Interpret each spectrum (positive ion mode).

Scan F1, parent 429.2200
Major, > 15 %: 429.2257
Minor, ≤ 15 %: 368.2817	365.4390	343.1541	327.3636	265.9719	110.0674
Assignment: No confident match or formula. Retention time: 279 s.

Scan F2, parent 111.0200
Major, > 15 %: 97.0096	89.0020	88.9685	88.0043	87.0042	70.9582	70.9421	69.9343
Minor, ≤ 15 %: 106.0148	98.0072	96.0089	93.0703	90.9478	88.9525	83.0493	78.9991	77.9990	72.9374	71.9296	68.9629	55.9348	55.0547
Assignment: Not annotated. Retention time: 285 s.

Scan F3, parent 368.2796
Major, > 15 %: 368.2798 [precursor]	308.2584 [C19H34NO2+ (loss of C2H4O2)]
Minor, ≤ 15 %: 309.2627	277.2153 [C18H29O2+ (loss of C3H9NO2)]	276.2316 [C18H30NO+ (loss of C3H8O3)]	151.1123 [C10H15O+]	149.1336	125.0963 [C8H13O+]	107.0852 [C8H11+]	99.0805 [C6H11O+]	97.1012 [C7H13+]	95.0857 [C7H11+]	83.0855 [C6H11+]	81.0704 [C6H9+]	69.8779
Assignment: Composition C21H38NO4+; not identified further. (p = 1.00). Retention time: 288 s.

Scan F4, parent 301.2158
Major, > 15 %: 301.2159 [precursor]	129.0698 [C10H9+ (loss of C10H20O2)]
Minor, ≤ 15 %: 283.2062 [C20H27O+ (loss of H2O)]	255.8800	241.1953 [C18H25+ (loss of C2H4O2)]	237.9089	217.1600	203.1077 [C13H15O2+ (loss of C7H14)]	199.1115 [C14H15O+ (loss of C6H14O)]	192.0612	171.1170 [C13H15+ (loss of C7H14O2)]	157.1011 [C12H13+ (loss of C8H16O2)]	147.0802 [C10H11O+ (loss of C10H18O)]	143.0857 [C11H11+ (loss of C9H18O2)]	131.0854 [C10H11+ (loss of C10H18O2)]	93.0699 [C7H9+]	84.0080	69.0702 [C5H9+]	67.0545 [C5H7+]	61.9295
Assignment: Composition C20H29O2+; not identified further. (p = 0.99). Retention time: 288 s.
Structure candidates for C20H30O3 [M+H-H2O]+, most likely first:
- 0.22 CCCCCCC=CC1=C(CC=CCCCC(=O)O)C(=O)CC1
- 0.06 CCCCCC=CC=C1C(=O)CCC1CC=CCCCC(=O)O
- 0.72 something else

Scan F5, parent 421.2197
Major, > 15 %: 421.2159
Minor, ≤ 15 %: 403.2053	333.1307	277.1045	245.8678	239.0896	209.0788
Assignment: No confident match or formula. Retention time: 291 s.

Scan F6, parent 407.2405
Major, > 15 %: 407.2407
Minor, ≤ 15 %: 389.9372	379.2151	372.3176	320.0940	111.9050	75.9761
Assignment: Unknown. Retention time: 297 s.

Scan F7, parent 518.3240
Major, > 15 %: 184.0734 [C5H15NO4P+]	104.1070 [C5H14NO+]	86.0965 [C5H12N+]
Minor, ≤ 15 %: 518.3234 [precursor]	500.3133	185.0770	124.9996 [C2H6O4P+]	105.1108	60.0812 [C3H10N+]
Assignment: Lipid: LPC 18:3 (C26H48NO7P, [M+H]+). Retention time: 298 s.

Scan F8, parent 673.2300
Major, > 15 %: 204.0868 [C8H14NO5+]	168.0653 [C8H10NO3+]	138.0549 [C7H8NO2+]
Minor, ≤ 15 %: 645.8187	643.9206	606.2033	366.1411	290.0867 [C11H16NO8+]	197.0446 [C9H9O5+]	186.0760 [C8H12NO4+]	126.0546 [C6H8NO2+]	121.0284 [C7H5O2+]	86.0963 [C5H12N+]	84.0809	84.0447	72.0813	70.8983
Assignment: Composition C25H41N2O19+; not identified further. Likely class: Organooxygen compounds. (p = 1.00). Retention time: 300 s.
Structure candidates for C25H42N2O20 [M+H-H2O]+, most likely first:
- 0.09 beta-Neup5Gc-(2->6)-Galp-(1->4)-GlcpNAc, CC(=O)NC1C(O)OC(CO)C(OC2OC(COC3(C(=O)O)CC(O)C(NC(=O)CO)C(C(O)C(O)CO)O3)C(O)C(O)C2O)C1O
- 0.04 alpha-Neup5Gc-(2->3)-Galp-(1->4)-GlcNAcp, CC(=O)NC1C(O)OC(CO)C(OC2OC(CO)C(O)C(OC3(C(=O)O)CC(O)C(NC(=O)CO)C(C(O)C(O)CO)O3)C2O)C1O
- 0.87 something else

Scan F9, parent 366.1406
Major, > 15 %: 168.0655 [C8H10NO3+ (loss of C6H14O7)]	138.0549 [C7H8NO2+]
Minor, ≤ 15 %: 204.0869 [C8H14NO5+ (loss of C6H10O5)]	186.0768 [C8H12NO4+ (loss of C6H12O6)]	162.9857	144.0654 [C6H10NO3+]	139.0597	126.0549 [C6H8NO2+]	118.0362	78.9994
Assignment: Level 2: Gal.beta.1-4GlcNAc | C14H25NO11 | [M+H-H2O]+ | CC(=O)NC1C(O)OC(CO)C(OC2OC(CO)C(O)C(O)C2O)C1O A positional isomer or stereoisomer could give the same spectrum. Belongs to Organooxygen compounds. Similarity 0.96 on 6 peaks. Retention time: 303 s.

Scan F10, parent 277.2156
Major, > 15 %: 277.2157 [precursor]	135.1167 [C10H15+ (loss of C8H14O2)]	121.1014 [C9H13+ (loss of C9H16O2)]	107.0856 [C8H11+ (loss of C10H18O2)]	95.0855 [C7H11+ (loss of C11H18O2)]	93.0699 [C7H9+ (loss of C11H20O2)]	81.0700 [C6H9+ (loss of C12H20O2)]	79.0544 [C6H7+ (loss of C12H22O2)]	71.0859 [C5H11+]	67.0546 [C5H7+]
Minor, ≤ 15 %: 259.2050 [C18H27O+ (loss of H2O)]	163.1121 [C11H15O+ (loss of C7H14O)]	161.1332 [C12H17+ (loss of C6H12O2)]	149.1329 [C11H17+ (loss of C7H12O2)]	147.1166 [C11H15+ (loss of C7H14O2)]	119.0852 [C9H11+ (loss of C9H18O2)]	109.1014 [C8H13+ (loss of C10H16O2)]	105.0699 [C8H9+ (loss of C10H20O2)]	83.0857 [C6H11+ (loss of C12H18O2)]	69.0702 [C5H9+]	57.0703 [C4H9+]	55.0546 [C4H7+]
Assignment: Composition C18H29O2+; not identified further. (p = 1.00). Retention time: 305 s.

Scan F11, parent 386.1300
Major, > 15 %: 386.1278 [precursor]	231.1256 [C14H17NO2+•]	229.1087 [C12H13N4O+ (loss of C6H7NO2S)]	105.0702 [C8H9+]
Minor, ≤ 15 %: 230.1162 [C12H14N4O+•]	156.0114 [C6H6NO2S+]	108.0449 [C6H6NO+]	88.0899
Assignment: Likely formula C18H19N5O3S ([M+H]+, ion C18H20N5O3S+). (p = 0.96). Retention time: 309 s.

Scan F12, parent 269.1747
Major, > 15 %: 269.1743 [precursor]	195.1378 [C12H19O2+ (loss of C3H6O2)]	159.1172 [C12H15+ (loss of C3H10O4)]	149.1324 [C11H17+ (loss of C4H8O4)]	135.1168 [C10H15+ (loss of C5H10O4)]	131.0856 [C10H11+ (loss of C5H14O4)]	121.1009 [C9H13+ (loss of C6H12O4)]	107.0856 [C8H11+ (loss of C7H14O4)]	97.0648 [C6H9O+ (loss of C9H16O3)]	95.0856 [C7H11+ (loss of C8H14O4)]	93.0699 [C7H9+ (loss of C8H16O4)]	91.0544 [C7H7+ (loss of C8H18O4)]	83.0857 [C6H11+ (loss of C9H14O4)]	81.0701 [C6H9+ (loss of C9H16O4)]	79.0545 [C6H7+ (loss of C9H18O4)]	69.0703 [C5H9+]	67.0546 [C5H7+]	57.0339 [C3H5O+]
Minor, ≤ 15 %: 177.1274 [C12H17O+ (loss of C3H8O3)]	133.1008 [C10H13+ (loss of C5H12O4)]	111.0804 [C7H11O+ (loss of C8H14O3)]	55.0547 [C4H7+]
Assignment: Composition C15H25O4+; not identified further. (p = 1.00). Retention time: 311 s.

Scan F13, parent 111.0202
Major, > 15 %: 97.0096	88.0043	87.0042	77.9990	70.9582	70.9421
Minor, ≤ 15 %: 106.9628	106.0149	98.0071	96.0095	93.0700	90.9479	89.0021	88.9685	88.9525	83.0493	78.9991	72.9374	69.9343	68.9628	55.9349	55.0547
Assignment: Unknown. Retention time: 315 s.

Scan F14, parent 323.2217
Major, > 15 %: 109.0649 [C7H9O+]	81.0701 [C6H9+]	79.0544 [C6H7+]
Minor, ≤ 15 %: 323.2219 [precursor]	305.2097	273.1860	261.1819	149.0963 [C10H13O+ (loss of C9H18O3)]	145.1014	135.0803	125.0967	123.0805	121.1013 [C9H13+]	121.0651	110.0688	107.0856	93.0701 [C7H9+]	53.0097	50.9886
Assignment: Composition C19H31O4+; not identified further. (p = 0.99). Retention time: 316 s.

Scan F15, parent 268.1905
Major, > 15 %: 268.1903 [precursor]	222.1860 [C14H24NO+ (loss of CH2O2)]	111.0803 [C7H11O+ (loss of C8H15NO2)]
Minor, ≤ 15 %: 257.2318	245.0469	221.9062	179.0150	171.1053 [C12H13N+•]	121.0893	96.0448 [C5H6NO+ (loss of C10H20O2)]	93.0699 [C7H9+ (loss of C8H17NO3)]	83.0856 [C6H11+ (loss of C9H15NO3)]	81.0700 [C6H9+ (loss of C9H17NO3)]	69.0702 [C5H9+ (loss of C10H17NO3)]	67.0546 [C5H7+]	55.0183 [C3H3O+]	50.0130
Assignment: Likely formula C15H25NO3 ([M+H]+, ion C15H26NO3+). Likely class: Carboxylic acids and derivatives. (p = 0.81). Retention time: 327 s.

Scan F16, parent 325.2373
Major, > 15 %: 121.0650 [C8H9O+]	111.0804 [C7H11O+]	55.0548 [C4H7+]	55.0184 [C3H3O+]
Minor, ≤ 15 %: 289.0678	275.1985	261.8940	169.1014 [C13H13+ (loss of C6H20O4)]	159.1167 [C12H15+ (loss of C7H18O4)]	145.1016 [C11H13+ (loss of C8H20O4)]	137.0957 [C9H13O+ (loss of C10H20O3)]	131.0859 [C10H11+ (loss of C9H22O4)]	121.1011 [C9H13+]	95.0856 [C7H11+]	91.0546 [C7H7+]	83.0856 [C6H11+]	79.0544 [C6H7+]
Assignment: Likely formula C19H32O4 ([M+H]+, ion C19H33O4+). (p = 0.74). Retention time: 330 s.

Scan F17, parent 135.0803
Major, > 15 %: 107.0856 [C8H11+ (loss of CO)]
Minor, ≤ 15 %: 135.0806 [precursor]	117.9593	109.0647	108.0889	107.0492 [C7H7O+ (loss of C2H4)]	106.0733	105.0699 [C8H9+ (loss of CH2O)]	93.0698 [C7H9+ (loss of C2H2O)]	91.0542 [C7H7+ (loss of C2H4O)]	79.0545 [C6H7+ (loss of C3H4O)]	55.9349
Assignment: Composition C9H11O+; not identified further. Likely class: Benzene and substituted derivatives. (p = 1.00). Retention time: 333 s.

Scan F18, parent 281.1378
Major, > 15 %: 135.0806 [C9H11O+ (loss of C6H10O4)]	107.0856 [C8H11+ (loss of C7H10O5)]	69.0339 [C4H5O+]
Minor, ≤ 15 %: 281.1359 [precursor]	274.2614	178.9135	147.1024 [C7H15O3+ (loss of C8H6O2)]	147.0665	129.0551 [C6H9O3+ (loss of C9H12O2)]	119.0860 [C9H11+ (loss of C6H10O5)]	111.0444 [C6H7O2+ (loss of C9H14O3)]	98.0878	91.0392 [C3H7O3+ (loss of C12H14O2)]	85.0289 [C4H5O2+ (loss of C11H16O3)]	83.0496 [C5H7O+ (loss of C10H14O4)]	81.0699 [C6H9+]	81.0338 [C5H5O+]	76.9726	67.0547 [C5H7+]	61.0570	57.0340 [C3H5O+]	55.0549 [C4H7+]
Assignment: Composition C15H21O5+; not identified further. (p = 1.00). Retention time: 333 s.
Structure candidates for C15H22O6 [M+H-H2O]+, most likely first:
- 0.27 Cc1ccc(C2OC(CO)C(O)C(C(O)CO)O2)cc1C
- 0.09 Cc1ccc(C2OCC(O)C(C(O)C(O)CO)O2)cc1C
- 0.07 Cc1ccc(C2OCC(O)C(C(O)C(O)CO)O2)c(C)c1
- 0.57 something else

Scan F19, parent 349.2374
Major, > 15 %: 349.2354 [precursor]	275.2005 [C18H27O2+ (loss of C3H6O2)]	219.1740 [C15H23O+ (loss of C6H10O3)]	161.0963 [C11H13O+ (loss of C10H20O3)]	151.1117 [C10H15O+ (loss of C11H18O3)]	145.1007 [C11H13+]	143.0855 [C11H11+]	133.1012 [C10H13+]	131.0857 [C10H11+]	119.0855 [C9H11+]	117.0699 [C9H9+]	107.0854 [C8H11+]	107.0491 [C7H7O+]	105.0700 [C8H9+]	95.0859 [C7H11+]	93.0700 [C7H9+]	91.0542 [C7H7+]	81.0700 [C6H9+]	79.0545 [C6H7+]	69.0701 [C5H9+]	67.0546 [C5H7+]	55.0548 [C4H7+]
Assignment: Composition C21H33O4+; not identified further. (p = 1.00). Retention time: 344 s.

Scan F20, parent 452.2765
Major, > 15 %: 311.2577 [C19H35O3+ (loss of C2H8NO4P)]	62.0605 [C2H8NO+]
Minor, ≤ 15 %: 312.2611	280.2651	193.8636	155.0098 [C3H8O5P+]	135.1172	121.1011	107.0856	95.0855 [C7H11+]	93.0699	83.0859 [C6H11+]	69.0702 [C5H9+]	67.0545
Assignment: Fragments are those of a lysophosphatidylethanolamine. Mass fits LPE 16:1, C21H42NO7P, as [M+H]+. Double-bond position and branching are not determined. Retention time: 345 s.

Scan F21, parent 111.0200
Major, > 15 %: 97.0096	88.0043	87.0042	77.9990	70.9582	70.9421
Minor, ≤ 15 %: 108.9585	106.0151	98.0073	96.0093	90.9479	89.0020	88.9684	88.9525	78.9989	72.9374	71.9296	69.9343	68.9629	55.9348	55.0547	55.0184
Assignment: Unassigned. Retention time: 346 s.

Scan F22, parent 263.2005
Major, > 15 %: 263.2008 [precursor]	245.1908 [C17H25O+ (loss of H2O)]	203.1794 [C15H23+ (loss of C2H4O2)]	193.1224 [C12H17O2+ (loss of C5H10)]	175.1120 [C12H15O+ (loss of C5H12O)]	161.1330 [C12H17+ (loss of C5H10O2)]	161.0962 [C11H13O+ (loss of C6H14O)]	149.1325 [C11H17+ (loss of C6H10O2)]	147.1169 [C11H15+ (loss of C6H12O2)]	135.1171 [C10H15+ (loss of C7H12O2)]	133.1015 [C10H13+ (loss of C7H14O2)]	121.1015 [C9H13+ (loss of C8H14O2)]	119.0856 [C9H11+ (loss of C8H16O2)]	107.0856 [C8H11+ (loss of C9H16O2)]	105.0702 [C8H9+ (loss of C9H18O2)]	95.0855 [C7H11+ (loss of C10H16O2)]	93.0700 [C7H9+ (loss of C10H18O2)]	91.0543 [C7H7+ (loss of C10H20O2)]	81.0701 [C6H9+ (loss of C11H18O2)]	79.0544 [C6H7+ (loss of C11H20O2)]	69.0703 [C5H9+ (loss of C12H18O2)]	67.0546 [C5H7+ (loss of C12H20O2)]
Assignment: Composition C17H27O2+; not identified further. (p = 1.00). Retention time: 347 s.

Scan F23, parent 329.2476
Major, > 15 %: 329.2462 [precursor]	201.1651	131.0858 [C10H11+ (loss of C12H22O2)]
Minor, ≤ 15 %: 173.1329 [C13H17+ (loss of C9H16O2)]	171.1179 [C13H15+ (loss of C9H18O2)]	159.1174 [C12H15+ (loss of C10H18O2)]	155.0863 [C12H11+ (loss of C10H22O2)]	145.1016 [C11H13+ (loss of C11H20O2)]	143.0860 [C11H11+ (loss of C11H22O2)]	129.0703 [C10H9+]	117.0709	95.0857 [C7H11+]	93.0700 [C7H9+]	89.0642	81.0702 [C6H9+]
Assignment: Composition C22H33O2+; not identified further. (p = 1.00). Retention time: 349 s.

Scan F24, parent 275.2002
Major, > 15 %: 275.2004 [precursor]	243.1742 [C17H23O+ (loss of CH4O)]	215.1791 [C16H23+ (loss of C2H4O2)]	201.1637 [C15H21+ (loss of C3H6O2)]	159.1170 [C12H15+ (loss of C6H12O2)]	145.1008 [C11H13+ (loss of C7H14O2)]	131.0855 [C10H11+ (loss of C8H16O2)]
Minor, ≤ 15 %: 252.8723	210.9520	208.8829	199.1483 [C15H19+ (loss of C3H8O2)]	177.1964	173.0963 [C12H13O+ (loss of C6H14O)]	169.1005	147.1169 [C11H15+ (loss of C7H12O2)]	133.1016 [C10H13+ (loss of C8H14O2)]	117.0700 [C9H9+ (loss of C9H18O2)]	105.0701 [C8H9+ (loss of C10H18O2)]	88.0757	81.0700 [C6H9+ (loss of C12H18O2)]	67.0544 [C5H7+]	65.9001
Assignment: Composition C18H27O2+; not identified further. (p = 0.99). Retention time: 353 s.

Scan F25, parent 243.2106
Major, > 15 %: 243.2108 [precursor]	173.1331 [C13H17+ (loss of C5H10)]	161.1324 [C12H17+ (loss of C6H10)]	159.1168 [C12H15+ (loss of C6H12)]	145.1009 [C11H13+ (loss of C7H14)]	131.0854 [C10H11+ (loss of C8H16)]	57.0703 [C4H9+ (loss of C14H18)]
Minor, ≤ 15 %: 238.8794	233.9004	225.1639	201.1644 [C15H21+ (loss of C3H6)]	187.1486 [C14H19+ (loss of C4H8)]	147.1162 [C11H15+ (loss of C7H12)]	133.1013 [C10H13+ (loss of C8H14)]	121.1012 [C9H13+ (loss of C9H14)]	107.0851 [C8H11+ (loss of C10H16)]	105.0697 [C8H9+ (loss of C10H18)]	91.0539 [C7H7+ (loss of C11H20)]	85.1012 [C6H13+ (loss of C12H14)]	81.0702 [C6H9+ (loss of C12H18)]	71.0858 [C5H11+ (loss of C13H16)]	67.0547 [C5H7+ (loss of C13H20)]
Assignment: Composition C18H27+; not identified further. (p = 1.00). Retention time: 354 s.
Structure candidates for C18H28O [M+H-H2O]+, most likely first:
- 0.04 CCC=CCC=CCC=CC=CC(O)CC=CCC (in silico)
- 0.03 CCC=CCC=CC=CC(O)CC=CCC=CCC (in silico)
- 0.03 CCC=CCC=CCC=CCC=CC=CC(O)CC (in silico)
- 0.90 something else

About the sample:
Species: Mus musculus
Mass spectrometer: Q Exactive
Study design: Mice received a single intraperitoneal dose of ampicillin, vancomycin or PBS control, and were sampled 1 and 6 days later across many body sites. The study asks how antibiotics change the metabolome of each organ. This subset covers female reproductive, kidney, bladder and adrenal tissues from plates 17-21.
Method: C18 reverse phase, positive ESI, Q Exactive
Extract: methanol-water (1:1)
Sex: female
Material: uterus
Title: ABX 3D Mouse Plates 17-21
Tags: Antibiotics, mouse models
